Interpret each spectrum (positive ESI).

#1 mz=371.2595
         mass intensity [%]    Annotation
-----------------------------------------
     371.2576           100 C24H35O3+ (precursor)
     355.2632             9
     354.2531             8
     353.2469            39 C24H33O2+ (H2O lost)
     335.2381             8
     265.1946             7     C20H25+
     259.1722             8
     197.1377             6
     173.1284             5
     171.1190             5
     165.1268             5    C11H17O+
     159.1182            15
     157.1011             6     C12H13+
     145.1013             8     C11H13+
-> Ion formula C24H35O3+; adduct and structure open. Eluted at 282 s.

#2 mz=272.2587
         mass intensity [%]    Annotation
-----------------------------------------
     263.1303             8
     261.1537            11
     256.2533             6
     255.2428            10
     254.2465           100 C16H32NO+ (H2O lost)
     253.1396             9
     237.2563             9
     236.2443            10
     205.0412             7
     183.1858             9
     158.0868             9
     135.1152             6
     111.1179             9
     109.0535             8
-> Ion formula C16H34NO2+; adduct and structure open. Eluted at 367 s.

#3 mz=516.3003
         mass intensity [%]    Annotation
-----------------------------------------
     504.5756            10
     498.2922            17
     481.2841            18 C26H43NO5S+•
     480.2758           100 C26H42NO5S+ (2 H2O lost)
     462.2657            50 C26H40NO4S+ (3 H2O lost)
     435.2822            10
     337.2523            16    C24H33O+
     319.2432            14    C21H35S+
     199.1462            16
     185.1293            10
     175.1103            11    C12H15O+
     159.0949            13
     126.0196            37
     116.0683             9
-> Ion formula C26H46NO7S+; adduct and structure open. Eluted at 241 s.
Possible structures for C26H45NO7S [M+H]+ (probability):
- taurohyocholic acid, CC(CCC(=O)NCCS(=O)(=O)O)C1CCC2C3C(O)C(O)C4CC(O)CCC4(C)C3CCC12C (6%)
- CC(CCC(=O)NCCS(=O)(=O)O)C1CCC2C3(O)CCC4CC(O)CCC4(C)C3CC(O)C12C (5%)
- something else (89%)

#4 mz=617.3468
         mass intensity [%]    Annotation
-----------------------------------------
     617.3421            10 C30H53N2O9S+ (precursor)
     538.3923             7
     537.3867            18 C30H53N2O6+ (SO3 lost)
     521.3784             8
     520.3843            31 C30H52N2O5+•
     519.3777           100 C30H51N2O5+ (H2O4S lost)
     502.3719             9
     501.3665            20
     484.3583             9
     483.3587            23 C27H51N2O3S+
     366.1564             6 C15H28NO7S+
     337.2528            12   C21H37OS+
     147.1124             9  C6H15N2O2+
     129.1034             7
-> Likely formula C30H52N2O9S ([M+H]+, ion C30H53N2O9S+). Likely class: Steroids and steroid derivatives. Eluted at 252 s.
Possible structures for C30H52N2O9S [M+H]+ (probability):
- CC(CCC(=O)NC(CCCCN)C(=O)O)C1CCC2C3C(O)CC4CC(OS(=O)(=O)O)CCC4(C)C3CC(O)C12C (in silico) (11%)
- something else (89%)

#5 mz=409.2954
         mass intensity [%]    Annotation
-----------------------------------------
     391.2858            19
     389.2639            14
     374.2770            17
     373.2737            99 C24H37O3+ (2 H2O lost)
     371.2558            31
     356.2599            15
     355.2621           100 C24H35O2+ (3 H2O lost)
     353.2500            16
     337.2505            11 C24H33O+ (H8O4 lost)
     205.1214             7
     195.1402             7
     159.1167            13     C12H15+
     147.1156             9     C11H15+
     133.1012             7
-> Tentative: Muricholic acid (C24H40O5, [M+H]+), O=C(O)CCC(C)C1CCC2C3C(O)C(O)C4CC(O)CCC4(C)C3CCC12C, or a close isomer. Alternative with the same formula: cholic acid (CC(CCC(=O)O)C1CCC2C3C(O)CC4CC(O)CCC4(C)C3CC(O)C12C). Compound class: Steroids and steroid derivatives. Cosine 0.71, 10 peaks. Eluted at 334 s.

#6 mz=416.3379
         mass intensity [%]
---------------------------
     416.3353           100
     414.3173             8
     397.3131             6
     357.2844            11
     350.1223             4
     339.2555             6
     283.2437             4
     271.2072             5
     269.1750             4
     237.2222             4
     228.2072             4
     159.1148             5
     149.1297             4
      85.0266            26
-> Level 3: CAR 16:0;O | C23H45NO5 | [M+H]+. Eluted at 349 s.

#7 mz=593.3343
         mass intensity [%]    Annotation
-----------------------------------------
     593.3310            54 C33H45N4O6+ (precursor)
     469.2529             6
     468.2506            21  C31H34NO3+
     344.1727            11  C22H22N3O+
     343.1685             9   C24H23O2+
     304.1742            20
     303.1712           100  C20H21N3+•
     181.1064             8
     180.1016            75  C10H14NO2+
     164.0665             5  C4H10N3O4+
     124.0751             6    C7H10NO+
-> Likely formula C33H44N4O6 ([M+H]+, ion C33H45N4O6+). Likely class: Tetrapyrroles and derivatives. Eluted at 357 s.
Possible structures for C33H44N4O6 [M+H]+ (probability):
- Urobilinogen, CCC1=C(C)C(Cc2[nH]c(Cc3[nH]c(CC4NC(=O)C(C)=C4CC)c(C)c3CCC(=O)O)c(CCC(=O)O)c2C)NC1=O (47%)
- CCC1=C(C)C(Cc2[nH]c(Cc3[nH]c(CC4NC(=O)C(CC)=C4C)c(C)c3CCC(=O)O)c(CCC(=O)O)c2C)NC1=O (14%)
- something else (39%)

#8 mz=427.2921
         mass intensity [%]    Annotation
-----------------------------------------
     427.2890            18 C21H39N4O5+ (precursor)
     425.2776            14
     425.2111             3
     310.2114             9 C16H28N3O3+
     229.1534             6 C11H21N2O3+
     216.1440            10
     215.1386           100 C10H19N2O3+
     213.1572             4
     213.1217             5 C10H17N2O3+
     197.1268             5 C10H17N2O2+
     185.1657             5
      86.0946             4
-> Likely formula C21H38N4O5 ([M+H]+, ion C21H39N4O5+). Likely class: Polypeptides. Eluted at 167 s.
Possible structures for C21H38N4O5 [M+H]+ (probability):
- CC(C)CC(NC(=O)C(N)C(C)C)C(=O)N1CCCC1C(=O)NC(C(=O)O)C(C)C (8%)
- CCC(C)C(NC(=O)C(N)C(C)C)C(=O)N1CCCC1C(=O)NC(C(=O)O)C(C)C (in silico) (5%)
- CC(C)CC(N)C(=O)NC(C(=O)N1CCCC1C(=O)NC(C(=O)O)C(C)C)C(C)C (in silico) (4%)
- CCC(C)C(N)C(=O)NC(C(=O)N1CCCC1C(=O)NC(C(=O)O)C(C)C)C(C)C (in silico) (3%)
- something else (80%)

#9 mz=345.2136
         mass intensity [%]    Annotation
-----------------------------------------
     327.2027            20 C15H27N4O4+ (H2O lost)
     231.1674            31
     229.1195            56 C13H15N3O+•
     228.1342           100 C10H18N3O3+
     215.1120            24  C8H15N4O3+
     214.1181            87  C9H16N3O3+
     201.1214            77
     200.1372            77
     186.1225            80  C8H16N3O2+
     183.1113            24  C9H15N2O2+
     141.1044            52
     127.0872            31
     116.0685            38
      86.0939            74
-> Likely formula C15H28N4O5 ([M+H]+, ion C15H29N4O5+). Eluted at 137 s.

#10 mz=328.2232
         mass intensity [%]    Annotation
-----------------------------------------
     328.2227           100 C16H30N3O4+ (precursor)
     311.1951             7 C16H27N2O4+ (NH3 lost)
     272.1707             5
     229.1535            32 C11H21N2O3+ (C5H9NO lost)
     214.1642             9
     213.1585            74 C11H21N2O2+
     196.1358             9
     185.1642            13  C10H21N2O+
     182.1162             5  C10H16NO2+
     169.1339             7
     168.1410             5
     167.1556             5
     116.0696            27   C5H10NO2+
      86.0949            23
-> Likely formula C16H29N3O4 ([M+H]+, ion C16H30N3O4+). Likely class: Carboxylic acids and derivatives. Eluted at 150 s.
Possible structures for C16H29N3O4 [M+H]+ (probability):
- Leu-Val-Pro, CC(C)CC(N)C(=O)NC(C(=O)N1CCCC1C(=O)O)C(C)C (6%)
- Ile-Val-Pro, CCC(C)C(N)C(=O)NC(C(=O)N1CCCC1C(=O)O)C(C)C (4%)
- Val-Leu-Pro, CC(C)CC(NC(=O)C(N)C(C)C)C(=O)N1CCCC1C(=O)O (3%)
- something else (87%)

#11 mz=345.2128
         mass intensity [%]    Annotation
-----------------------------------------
     345.2127            45 C15H29N4O5+ (precursor)
     327.2057            35
     231.1704            25 C11H23N2O3+
     229.1197            58 C13H15N3O+•
     228.1337            51 C10H18N3O3+
     215.1018           100  C9H15N2O4+
     214.1176            43  C9H16N3O3+
     201.1232            64  C9H17N2O3+
     200.1380            58  C9H18N3O2+
     187.1062            91  C8H15N2O3+
     186.1225            34  C8H16N3O2+
     120.0762            22  C3H10N3O2+
     116.0690            45
      86.0932            65
-> Likely formula C15H28N4O5 ([M+H]+, ion C15H29N4O5+). Eluted at 140 s.

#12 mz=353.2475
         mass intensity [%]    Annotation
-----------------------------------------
     353.2478           100 C24H33O2+ (precursor)
     336.2413            12
     335.2373            29
     317.2260            13 C24H29+ (2 H2O lost)
     297.1841            15 C20H25O2+ (C4H8 lost)
     285.1894            10
     271.1690            31 C18H23O2+ (C6H10 lost)
     253.1604            15
     245.1535            29   C16H21O2+
     235.1489            15
     227.1421            12    C16H19O+
     209.1319            16     C16H17+
     185.1309            11     C14H17+
     145.0993            14
-> Ion formula C24H33O2+; adduct and structure open. Likely class: Steroids and steroid derivatives. Eluted at 315 s.

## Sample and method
Organism or sample type: Mus musculus
Mass spectrometer: maXis
Preparation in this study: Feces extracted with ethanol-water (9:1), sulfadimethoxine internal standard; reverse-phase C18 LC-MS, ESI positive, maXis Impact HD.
Sample: antibiotics: none; extract: ethanol-water (9:1); genotype: Iga knockout; material: feces; treatment: high-fat diet; health: NASH, obesity, no IgA; time: 6 months; strain: C57Bl/6; method: reverse phase C18, ESI positive, maXis Impact HD
Project: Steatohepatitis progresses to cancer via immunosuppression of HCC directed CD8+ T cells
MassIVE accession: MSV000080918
